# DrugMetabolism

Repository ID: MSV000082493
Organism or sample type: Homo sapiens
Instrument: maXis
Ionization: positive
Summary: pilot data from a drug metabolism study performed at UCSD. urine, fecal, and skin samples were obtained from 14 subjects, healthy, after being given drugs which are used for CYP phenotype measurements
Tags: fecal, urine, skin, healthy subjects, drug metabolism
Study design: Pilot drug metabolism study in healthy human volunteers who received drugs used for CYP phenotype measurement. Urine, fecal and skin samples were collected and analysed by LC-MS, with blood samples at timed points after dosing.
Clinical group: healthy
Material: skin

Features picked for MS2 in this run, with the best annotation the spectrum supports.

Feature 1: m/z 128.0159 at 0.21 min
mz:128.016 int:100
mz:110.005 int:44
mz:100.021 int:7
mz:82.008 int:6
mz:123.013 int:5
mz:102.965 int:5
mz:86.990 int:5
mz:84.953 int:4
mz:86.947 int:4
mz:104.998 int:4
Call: C5H6NOS+; most likely C5H5NOS as [M+H]+. No structure assigned.
Ranked candidates for C5H5NOS [M+H]+: 13% Pyrithione, On1ccccc1=S; 9% 3-hydroxy-1H-pyridine-2-thione, Oc1ccc[nH]c1=S; 8% 3-hydroxy-1H-pyridine-4-thione, Oc1c[nH]ccc1=S; 5% 3-sulfanyl-1H-pyridin-2-one, O=c1[nH]cccc1S; 65% not listed
Peak assignments: 86.990 C3H3OS+; 100.021 C4H6NS+; 110.005 C5H4NS+; 128.016 C5H6NOS+ precursor

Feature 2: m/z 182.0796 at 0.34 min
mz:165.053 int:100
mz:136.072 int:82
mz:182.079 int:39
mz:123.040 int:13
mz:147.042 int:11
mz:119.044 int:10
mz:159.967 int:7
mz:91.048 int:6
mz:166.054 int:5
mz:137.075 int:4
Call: Neutral formula C9H11NO3 ([M+H]+); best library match Tyrosine, SMILES NC(Cc1ccc(O)cc1)C(=O)O. A positional isomer or stereoisomer could give the same spectrum.
Peak assignments: 147.042 C9H7O2+; 165.053 C9H9O3+; 182.079 C9H12NO3+ precursor

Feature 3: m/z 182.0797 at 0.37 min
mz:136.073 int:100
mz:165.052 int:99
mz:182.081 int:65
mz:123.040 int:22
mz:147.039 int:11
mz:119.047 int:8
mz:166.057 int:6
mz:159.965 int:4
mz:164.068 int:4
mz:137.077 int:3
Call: Tyrosine, C9H11NO3, [M+H]+, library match (level 2). SMILES NC(Cc1ccc(O)cc1)C(=O)O.
Peak assignments: 165.052 C9H9O3+; 182.081 C9H12NO3+ precursor

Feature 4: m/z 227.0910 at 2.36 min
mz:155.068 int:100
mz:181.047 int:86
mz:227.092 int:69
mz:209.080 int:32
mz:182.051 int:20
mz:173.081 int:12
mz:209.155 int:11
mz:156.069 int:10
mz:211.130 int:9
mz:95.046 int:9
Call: C11H15O5+; most likely C11H14O5 as [M+H]+. No structure assigned.
Ranked candidates for C11H14O5 [M+H]+: 33% COc1cc(C(=O)CCO)cc(OC)c1O; 15% 3-hydroxy-1-(2-hydroxy-4,5-dimethoxyphenyl)propan-1-one, COc1cc(O)c(C(=O)CCO)cc1OC; 6% 3-hydroxy-1-(3-hydroxy-4,5-dimethoxyphenyl)propan-1-one, COc1cc(C(=O)CCO)cc(O)c1OC; 3% 3-hydroxy-1-(2-hydroxy-4,6-dimethoxyphenyl)propan-1-one, COc1cc(O)c(C(=O)CCO)c(OC)c1; 43% not listed
Peak assignments: 155.068 C8H11O3+; 173.081 C8H13O4+; 181.047 C9H9O4+; 209.080 C11H13O4+; 227.092 C11H15O5+ precursor

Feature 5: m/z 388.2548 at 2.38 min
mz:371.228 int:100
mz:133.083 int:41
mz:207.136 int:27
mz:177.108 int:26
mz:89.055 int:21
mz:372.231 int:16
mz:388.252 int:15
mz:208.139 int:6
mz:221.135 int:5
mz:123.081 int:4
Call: Composition C16H38NO9+; not identified further. Another ion of the same compound would help confirm this.
Peak assignments: 123.081 C8H11O+; 207.136 C13H19O2+; 371.228 C16H35O9+; 388.252 C16H38NO9+ precursor

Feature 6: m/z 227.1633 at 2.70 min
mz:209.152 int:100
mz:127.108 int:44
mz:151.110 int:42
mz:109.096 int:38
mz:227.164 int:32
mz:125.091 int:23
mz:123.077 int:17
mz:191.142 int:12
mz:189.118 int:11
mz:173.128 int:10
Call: C13H23O3+; most likely C13H22O3 as [M+H]+. No structure assigned.
Peak assignments: 151.110 C10H15O+; 191.142 C13H19O+; 209.152 C13H21O2+; 227.164 C13H23O3+ precursor

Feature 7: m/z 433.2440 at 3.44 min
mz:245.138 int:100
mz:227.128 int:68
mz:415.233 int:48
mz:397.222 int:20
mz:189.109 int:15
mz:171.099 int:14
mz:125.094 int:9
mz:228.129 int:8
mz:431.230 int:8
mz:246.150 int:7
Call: Best ion formula, uncertain: C21H37O9+.
Peak assignments: 125.094 C8H13O+; 171.099 C9H15O3+; 189.109 C9H17O4+; 227.128 C12H19O4+; 245.138 C12H21O5+; 397.222 C21H33O7+; 415.233 C21H35O8+

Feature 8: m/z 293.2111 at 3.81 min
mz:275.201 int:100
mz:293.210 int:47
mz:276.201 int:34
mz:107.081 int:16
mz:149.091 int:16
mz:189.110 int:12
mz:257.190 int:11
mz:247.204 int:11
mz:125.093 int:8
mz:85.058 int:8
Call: Composition C18H29O3+; not identified further.
Peak assignments: 247.204 C17H27O+; 257.190 C18H25O+; 275.201 C18H27O2+; 293.210 C18H29O3+ precursor

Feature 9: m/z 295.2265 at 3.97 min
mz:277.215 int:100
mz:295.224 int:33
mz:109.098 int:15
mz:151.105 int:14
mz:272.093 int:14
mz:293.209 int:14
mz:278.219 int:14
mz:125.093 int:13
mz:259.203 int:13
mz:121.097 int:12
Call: Composition C18H31O3+; not identified further.
Peak assignments: 259.203 C18H27O+; 277.215 C18H29O2+; 295.224 C18H31O3+ precursor

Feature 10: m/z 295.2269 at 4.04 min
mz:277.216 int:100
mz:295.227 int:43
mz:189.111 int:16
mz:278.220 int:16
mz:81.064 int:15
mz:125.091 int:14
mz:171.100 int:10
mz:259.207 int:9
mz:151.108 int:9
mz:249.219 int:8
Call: Composition C18H31O3+; not identified further. Likely class: Fatty Acyls.
Peak assignments: 171.100 C9H15O3+; 249.219 C17H29O+; 259.207 C18H27O+; 277.216 C18H29O2+; 295.227 C18H31O3+ precursor

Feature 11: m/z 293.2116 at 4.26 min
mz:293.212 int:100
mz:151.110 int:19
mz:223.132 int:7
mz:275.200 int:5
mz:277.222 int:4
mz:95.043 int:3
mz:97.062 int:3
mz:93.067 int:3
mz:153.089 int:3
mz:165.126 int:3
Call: Composition C18H29O3+; not identified further.
Peak assignments: 151.110 C10H15O+; 153.089 C9H13O2+; 165.126 C11H17O+; 223.132 C13H19O3+; 275.200 C18H27O2+; 293.212 C18H29O3+ precursor

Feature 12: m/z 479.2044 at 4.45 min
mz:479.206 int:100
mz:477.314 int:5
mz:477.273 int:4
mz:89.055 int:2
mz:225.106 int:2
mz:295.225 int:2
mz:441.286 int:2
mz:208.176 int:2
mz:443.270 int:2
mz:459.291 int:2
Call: Not annotated.

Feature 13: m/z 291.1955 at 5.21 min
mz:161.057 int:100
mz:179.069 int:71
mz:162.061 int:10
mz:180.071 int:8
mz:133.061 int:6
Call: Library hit: Octinoxate; C18H26O3; [M+H]+; CCCCC(CC)COC(=O)C=Cc1ccc(OC)cc1. (Cinnamic acids and derivatives).
Peak assignments: 179.069 C10H11O3+ (piece *OC(=O)C=Cc1ccc(OC)cc1)

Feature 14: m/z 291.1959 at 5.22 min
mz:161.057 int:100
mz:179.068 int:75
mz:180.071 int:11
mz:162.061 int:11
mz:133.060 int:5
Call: Putatively Octinoxate (C18H26O3, [M+H]+): CCCCC(CC)COC(=O)C=Cc1ccc(OC)cc1.
Peak assignments: 179.068 C10H11O3+ (piece *OC(=O)C=Cc1ccc(OC)cc1)

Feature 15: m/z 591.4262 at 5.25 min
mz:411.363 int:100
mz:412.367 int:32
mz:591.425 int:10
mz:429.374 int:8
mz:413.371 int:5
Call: C35H59O7+; most likely C35H58O7 as [M+H]+. No structure assigned.
Ranked candidates for C35H58O7 [M+H]+: 47% CCC(CCC(C)C1CCC2C3C(=O)C=C4CC(OC5OC(CO)C(O)C(O)C5O)CCC4(C)C3CCC12C)C(C)C; 53% not listed
Peak assignments: 411.363 C29H47O+; 429.374 C29H49O2+; 591.425 C35H59O7+ precursor

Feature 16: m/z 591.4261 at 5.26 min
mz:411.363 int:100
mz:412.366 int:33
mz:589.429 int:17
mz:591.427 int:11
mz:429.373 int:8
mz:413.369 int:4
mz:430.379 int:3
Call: C35H59O7+; most likely C35H58O7 as [M+H]+. No structure assigned.
Ranked candidates for C35H58O7 [M+H]+: 47% CCC(CCC(C)C1CCC2C3C(=O)C=C4CC(OC5OC(CO)C(O)C(O)C5O)CCC4(C)C3CCC12C)C(C)C; 53% not listed
Peak assignments: 411.363 C29H47O+; 429.373 C29H49O2+; 591.427 C35H59O7+ precursor

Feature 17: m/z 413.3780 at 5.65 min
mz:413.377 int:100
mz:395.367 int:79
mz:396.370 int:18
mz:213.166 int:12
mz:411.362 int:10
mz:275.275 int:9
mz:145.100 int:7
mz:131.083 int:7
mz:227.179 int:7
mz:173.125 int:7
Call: Composition C29H49O+; not identified further.
Ranked candidates for C29H48O [M+H]+: 14% 4,4-dimethyl-8,14-cholestadien-3beta-ol, CC(C)CCCC(C)C1CC=C2C3=C(CCC21C)C1(C)CCC(O)C(C)(C)C1CC3; 9% 4,4-dimethyl-5alpha-cholesta-8,24-dien-3beta-ol, CC(C)=CCCC(C)C1CCC2C3=C(CCC21C)C1(C)CCC(O)C(C)(C)C1CC3; 77% not listed
Peak assignments: 145.100 C11H13+; 227.179 C17H23+; 395.367 C29H47+; 413.377 C29H49O+ precursor

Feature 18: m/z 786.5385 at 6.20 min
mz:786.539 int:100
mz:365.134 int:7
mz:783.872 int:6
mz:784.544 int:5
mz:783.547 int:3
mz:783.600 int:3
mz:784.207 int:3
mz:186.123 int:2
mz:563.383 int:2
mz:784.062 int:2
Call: No annotation.

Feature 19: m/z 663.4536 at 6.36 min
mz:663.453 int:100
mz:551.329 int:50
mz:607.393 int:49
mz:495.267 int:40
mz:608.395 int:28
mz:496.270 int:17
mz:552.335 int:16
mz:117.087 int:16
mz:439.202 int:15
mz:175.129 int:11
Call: Tentative: Tris(2,4-di-tert-butylphenyl)phosphate (C42H63O4P, [M+H]+), O=P(Oc1ccc(C(C)(C)C)cc1C(C)(C)C)(Oc1ccc(C(C)(C)C)cc1C(C)(C)C)Oc1ccc(C(C)(C)C)cc1C(C)(C)C, or a close isomer.
Peak assignments: 439.202 C26H32O4P+; 495.267 C30H40O4P+; 551.329 C34H48O4P+; 607.393 C38H56O4P+; 663.453 C42H64O4P+ precursor

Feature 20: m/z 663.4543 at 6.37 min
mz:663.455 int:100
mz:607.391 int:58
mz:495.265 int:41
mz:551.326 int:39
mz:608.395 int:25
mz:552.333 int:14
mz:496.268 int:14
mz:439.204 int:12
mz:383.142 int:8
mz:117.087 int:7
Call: Tris(2,4-di-tert-butylphenyl)phosphate, C42H63O4P, [M+H]+, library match (level 2). SMILES CC(C)(C)c1ccc(OP(=O)(Oc2ccc(C(C)(C)C)cc2C(C)(C)C)Oc2ccc(C(C)(C)C)cc2C(C)(C)C)c(C(C)(C)C)c1.
Peak assignments: 383.142 C22H24O4P+; 439.204 C26H32O4P+; 495.265 C30H40O4P+; 551.326 C34H48O4P+; 607.391 C38H56O4P+; 663.455 C42H64O4P+ precursor

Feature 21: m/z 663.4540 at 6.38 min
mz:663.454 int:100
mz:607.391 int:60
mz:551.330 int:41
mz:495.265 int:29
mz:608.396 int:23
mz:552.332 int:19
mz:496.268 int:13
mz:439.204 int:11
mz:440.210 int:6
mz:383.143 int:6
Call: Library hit: Tris(2,4-di-tert-butylphenyl)phosphate; C42H63O4P; [M+H]+; CC(C)(C)c1ccc(OP(=O)(Oc2ccc(C(C)(C)C)cc2C(C)(C)C)Oc2ccc(C(C)(C)C)cc2C(C)(C)C)c(C(C)(C)C)c1.
Peak assignments: 383.143 C22H24O4P+; 439.204 C26H32O4P+; 495.265 C30H40O4P+; 551.330 C34H48O4P+; 607.391 C38H56O4P+; 663.454 C42H64O4P+ precursor
